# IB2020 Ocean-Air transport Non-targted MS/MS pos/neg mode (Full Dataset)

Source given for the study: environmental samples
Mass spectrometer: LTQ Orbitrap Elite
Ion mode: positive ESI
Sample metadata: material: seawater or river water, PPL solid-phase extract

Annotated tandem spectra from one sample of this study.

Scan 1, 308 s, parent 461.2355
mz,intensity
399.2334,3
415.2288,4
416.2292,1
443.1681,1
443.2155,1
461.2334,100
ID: Likely formula C20H38O10 ([M+Na]+, ion C20H38NaO10+). This ion alone may not settle the call. Estimated probability 0.92.

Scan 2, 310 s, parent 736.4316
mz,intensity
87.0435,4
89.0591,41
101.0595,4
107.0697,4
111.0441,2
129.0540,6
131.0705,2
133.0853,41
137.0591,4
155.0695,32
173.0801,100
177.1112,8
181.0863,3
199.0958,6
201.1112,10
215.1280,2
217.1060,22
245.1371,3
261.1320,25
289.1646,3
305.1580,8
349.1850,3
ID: Likely formula C32H62O17 ([M+NH4]+, ion C32H66NO17+). Estimated probability 0.98.

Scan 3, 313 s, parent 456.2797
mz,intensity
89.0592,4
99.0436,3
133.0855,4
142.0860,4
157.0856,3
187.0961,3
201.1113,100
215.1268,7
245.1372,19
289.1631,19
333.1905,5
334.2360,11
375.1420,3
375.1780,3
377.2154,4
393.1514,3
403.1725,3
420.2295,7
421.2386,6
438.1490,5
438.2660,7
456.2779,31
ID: Assigned ions: 245.1372 C12H21O5+, 215.1268 C11H19O4+, 201.1113 C10H17O4+, 133.0855 C6H13O3+, 89.0592 C4H9O2+. Likely formula C20H38O10 ([M+NH4]+, ion C20H42NO10+). Estimated probability 0.94.
Structure candidates for C20H38O10 [M+NH4]+, most likely first: 0.18 O=C(O)CCCCCCC(=O)OCCOCCOCCOCCOCCOCCO (in silico); 0.82 something else

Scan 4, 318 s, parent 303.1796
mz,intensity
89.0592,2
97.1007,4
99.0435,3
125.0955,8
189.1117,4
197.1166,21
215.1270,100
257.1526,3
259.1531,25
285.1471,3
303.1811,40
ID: Likely formula C15H26O6 ([M+H]+, ion C15H27O6+). Estimated probability 0.90.
Structure candidates for C15H26O6 [M+H]+, most likely first: 0.17 O=C1CCCCCCCC(=O)OCCOCCOCCO1 (in silico); 0.83 something else

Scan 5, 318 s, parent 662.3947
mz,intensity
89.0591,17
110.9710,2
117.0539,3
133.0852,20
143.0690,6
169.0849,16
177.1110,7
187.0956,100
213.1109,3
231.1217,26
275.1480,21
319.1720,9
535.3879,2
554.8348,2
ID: Likely formula C29H56O15 ([M+NH4]+, ion C29H60NO15+). Estimated probability 0.91.
Structure candidates for C29H56O15 [M+NH4]+, most likely first: 0.06 O=C(O)CCCCCC(=O)OCCOCCOCCOCCOCCOCCOCCOCCOCCOCCOCCO (in silico); 0.04 O=C(CCCCCC(=O)OCCOCCOCCOCCOCCOCCO)OCCOCCOCCOCCOCCO (in silico); 0.90 something else

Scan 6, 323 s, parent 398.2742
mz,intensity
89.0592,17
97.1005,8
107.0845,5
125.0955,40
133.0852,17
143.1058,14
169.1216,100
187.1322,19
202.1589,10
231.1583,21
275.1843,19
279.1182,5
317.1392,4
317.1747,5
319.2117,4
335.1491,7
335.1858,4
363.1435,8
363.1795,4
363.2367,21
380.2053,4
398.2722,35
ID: Likely formula C18H36O8 ([M+NH4]+, ion C18H40NO8+). Estimated probability 0.96.

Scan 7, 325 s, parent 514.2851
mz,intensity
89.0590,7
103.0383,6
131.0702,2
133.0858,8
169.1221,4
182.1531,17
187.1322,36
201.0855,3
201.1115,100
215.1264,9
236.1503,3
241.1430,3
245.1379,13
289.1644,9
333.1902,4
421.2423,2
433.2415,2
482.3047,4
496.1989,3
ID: Likely formula C22H40O12 ([M+NH4]+, ion C22H44NO12+). Estimated probability 0.93.

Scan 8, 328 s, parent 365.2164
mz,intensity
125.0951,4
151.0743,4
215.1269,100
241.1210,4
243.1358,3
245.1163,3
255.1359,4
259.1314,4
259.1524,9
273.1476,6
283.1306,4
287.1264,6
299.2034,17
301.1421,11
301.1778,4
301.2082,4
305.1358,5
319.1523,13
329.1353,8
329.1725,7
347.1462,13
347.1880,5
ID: Likely formula C17H32O8 ([M+H]+, ion C17H33O8+). Estimated probability 0.94.
Structure candidates for C17H32O8 [M+H]+, most likely first: 0.15 bis[2-(2-hydroxyethoxy)ethyl] nonanedioate, O=C(CCCCCCCC(=O)OCCOCCO)OCCOCCO; 0.07 O=C(O)CCCCCCCC(=O)OCCOCCOCCOCCO (in silico); 0.78 something else

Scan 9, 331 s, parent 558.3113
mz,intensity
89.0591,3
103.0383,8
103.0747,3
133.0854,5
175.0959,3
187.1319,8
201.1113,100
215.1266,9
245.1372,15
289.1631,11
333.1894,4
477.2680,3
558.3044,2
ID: Likely formula C24H44O13 ([M+NH4]+, ion C24H48NO13+). Estimated probability 0.92.
Structure candidates for C24H44O13 [M+NH4]+, most likely first: 0.14 O=C(O)CCCCCCC(=O)OCCOCCOCCOCCOCCOCCOCCOCC(=O)O (in silico); 0.86 something else

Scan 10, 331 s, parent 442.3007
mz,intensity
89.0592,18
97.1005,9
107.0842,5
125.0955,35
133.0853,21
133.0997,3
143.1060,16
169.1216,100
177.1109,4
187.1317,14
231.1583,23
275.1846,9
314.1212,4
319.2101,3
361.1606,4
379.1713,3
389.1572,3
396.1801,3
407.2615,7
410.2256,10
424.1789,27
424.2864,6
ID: Ion formula C20H44NO9+; adduct and structure open. Estimated probability 0.99.

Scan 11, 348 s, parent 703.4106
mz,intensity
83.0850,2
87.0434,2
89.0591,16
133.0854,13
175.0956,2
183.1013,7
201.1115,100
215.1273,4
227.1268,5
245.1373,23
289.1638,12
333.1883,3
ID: Ion formula C32H63O16+; adduct and structure open. Estimated probability 0.93.

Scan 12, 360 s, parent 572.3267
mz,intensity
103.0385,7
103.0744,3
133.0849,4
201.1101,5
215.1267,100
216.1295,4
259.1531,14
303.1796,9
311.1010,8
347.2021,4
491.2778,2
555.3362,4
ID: Assigned ions: 303.1796 C15H27O6+, 259.1531 C13H23O5+, 215.1267 C11H19O4+. Likely formula C25H46O13 ([M+NH4]+, ion C25H50NO13+). Class: Carboxylic acids and derivatives. Estimated probability 0.95.
Structure candidates for C25H46O13 [M+NH4]+, most likely first: 0.09 O=C(O)CCCCCCCC(=O)OCCOCCOCCOCCOCCOCCOCCOCC(=O)O (in silico); 0.03 O=COCOCCOCCOCCOCCOCCOCCOCCOC(=O)CCCCCCCC(=O)O (in silico); 0.88 something else

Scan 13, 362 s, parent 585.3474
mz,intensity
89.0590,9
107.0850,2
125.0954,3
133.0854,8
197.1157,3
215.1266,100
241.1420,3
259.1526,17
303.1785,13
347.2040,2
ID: Ion formula C27H53O13+; adduct and structure open. Estimated probability 0.94.

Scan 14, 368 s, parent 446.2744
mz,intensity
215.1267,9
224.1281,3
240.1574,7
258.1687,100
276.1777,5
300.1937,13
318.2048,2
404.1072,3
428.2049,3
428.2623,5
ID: Tentative composition C22H40NO8+. This ion alone may not settle the call. Estimated probability 0.67.

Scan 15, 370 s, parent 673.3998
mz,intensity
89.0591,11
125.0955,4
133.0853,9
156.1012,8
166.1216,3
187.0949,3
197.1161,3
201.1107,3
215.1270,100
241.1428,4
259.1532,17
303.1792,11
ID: Ion formula C31H61O15+; adduct and structure open. Estimated probability 0.97.

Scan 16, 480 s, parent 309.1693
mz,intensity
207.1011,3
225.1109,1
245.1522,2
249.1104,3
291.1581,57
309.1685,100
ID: Likely formula C17H24O5 ([M+H]+, ion C17H25O5+). Estimated probability 0.95.

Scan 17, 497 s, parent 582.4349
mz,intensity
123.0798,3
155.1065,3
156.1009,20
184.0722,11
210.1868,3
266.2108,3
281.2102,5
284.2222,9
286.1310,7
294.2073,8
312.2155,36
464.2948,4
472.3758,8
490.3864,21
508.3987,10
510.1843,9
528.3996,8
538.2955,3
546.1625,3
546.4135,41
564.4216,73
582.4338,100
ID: Main product ions: 564.4216 C33H58NO6+, 546.4135 C33H56NO5+, 490.3864 C30H52NO4+, 312.2155 C17H30NO4+. Tentative composition C33H60NO7+. Estimated probability 0.86.

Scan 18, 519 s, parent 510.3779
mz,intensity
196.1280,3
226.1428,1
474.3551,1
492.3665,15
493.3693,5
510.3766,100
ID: Fragment formulas: 492.3665 C29H50NO5+, 474.3551 C29H48NO4+. Ion formula C29H52NO6+; adduct and structure open. Estimated probability 0.99.
Structure candidates for C29H51NO6 [M+H]+, most likely first: 0.11 CCCCCCCCCCCCCCCCCC1(C)OC(=O)C(CN2C(=O)CCC2C(=O)OC)C1O; 0.07 CCCCCCCC(O)CCCCCCC(C(=O)O)C(O)CCC1(O)CC(CC2=CCN=C2)CC1O; 0.82 something else

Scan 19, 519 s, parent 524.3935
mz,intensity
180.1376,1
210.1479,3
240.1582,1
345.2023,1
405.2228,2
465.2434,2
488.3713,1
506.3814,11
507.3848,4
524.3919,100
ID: Ion formula C30H54NO6+; adduct and structure open. Estimated probability 0.99.

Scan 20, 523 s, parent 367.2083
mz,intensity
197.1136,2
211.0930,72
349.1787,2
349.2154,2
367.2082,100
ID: Likely formula C18H32O6 ([M+Na]+, ion C18H32NaO6+). Estimated probability 0.94.

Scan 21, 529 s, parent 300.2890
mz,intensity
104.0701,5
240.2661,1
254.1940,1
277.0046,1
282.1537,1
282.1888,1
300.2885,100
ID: Ion formula C18H38NO2+; adduct and structure open. Estimated probability 0.99.

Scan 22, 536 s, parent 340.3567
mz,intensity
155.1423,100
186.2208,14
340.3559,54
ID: Fragment formulas: 186.2208 C12H28N+, 155.1423 C10H19O+. Ion formula C22H46NO+; adduct and structure open. Estimated probability 1.00.

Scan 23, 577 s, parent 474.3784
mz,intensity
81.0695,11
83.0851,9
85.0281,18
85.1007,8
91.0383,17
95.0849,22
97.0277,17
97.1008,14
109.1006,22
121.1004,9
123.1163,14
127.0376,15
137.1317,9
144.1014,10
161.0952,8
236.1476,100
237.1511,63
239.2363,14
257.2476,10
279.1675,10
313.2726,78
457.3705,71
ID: Fragments: 313.2726 C19H37O3+, 236.1476 C10H22NO5+, 109.1006 C8H13+. lyso-DGTS or lyso-DGTA betaine lipid; LDGTS 16:0; C26H51NO6; [M+H]+.

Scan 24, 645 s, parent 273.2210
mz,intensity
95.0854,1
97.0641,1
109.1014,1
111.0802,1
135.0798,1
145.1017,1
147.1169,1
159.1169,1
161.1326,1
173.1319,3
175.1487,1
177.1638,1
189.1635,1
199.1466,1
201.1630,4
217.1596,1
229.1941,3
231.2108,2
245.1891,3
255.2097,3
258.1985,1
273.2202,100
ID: Ion formula C19H29O+; adduct and structure open. Estimated probability 1.00.

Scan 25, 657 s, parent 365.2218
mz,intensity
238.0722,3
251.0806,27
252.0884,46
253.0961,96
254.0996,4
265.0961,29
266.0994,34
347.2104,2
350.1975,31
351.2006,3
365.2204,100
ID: Likely formula C23H28N2O2 ([M+H]+, ion C23H29N2O2+). Estimated probability 0.98.
Structure candidates for C23H28N2O2 [M+H]+, most likely first: 0.47 1-(methylamino)-4-(octylamino)anthracene-9,10-dione, CCCCCCCCNc1ccc(NC)c2c1C(=O)c1ccccc1C2=O; 0.18 1-(2-ethylhexylamino)-4-(methylamino)anthracene-9,10-dione, CCCCC(CC)CNc1ccc(NC)c2c1C(=O)c1ccccc1C2=O; 0.35 something else

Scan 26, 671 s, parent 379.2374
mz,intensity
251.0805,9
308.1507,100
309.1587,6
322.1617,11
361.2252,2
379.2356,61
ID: Likely formula C24H30N2O2 ([M+H]+, ion C24H31N2O2+). Estimated probability 1.00.
Structure candidates for C24H30N2O2 [M+H]+, most likely first: 0.48 1,4-bis(pentylamino)anthracene-9,10-dione, CCCCCNc1ccc(NCCCCC)c2c1C(=O)c1ccccc1C2=O; 0.05 1,4-bis(3-methylbutylamino)anthracene-9,10-dione, CC(C)CCNc1ccc(NCCC(C)C)c2c1C(=O)c1ccccc1C2=O; 0.04 1,4-bis(2-methylbutylamino)anthracene-9,10-dione, CCC(C)CNc1ccc(NCC(C)CC)c2c1C(=O)c1ccccc1C2=O; 0.03 1,5-bis(pentylamino)anthracene-9,10-dione, CCCCCNc1cccc2c1C(=O)c1cccc(NCCCCC)c1C2=O; 0.40 something else
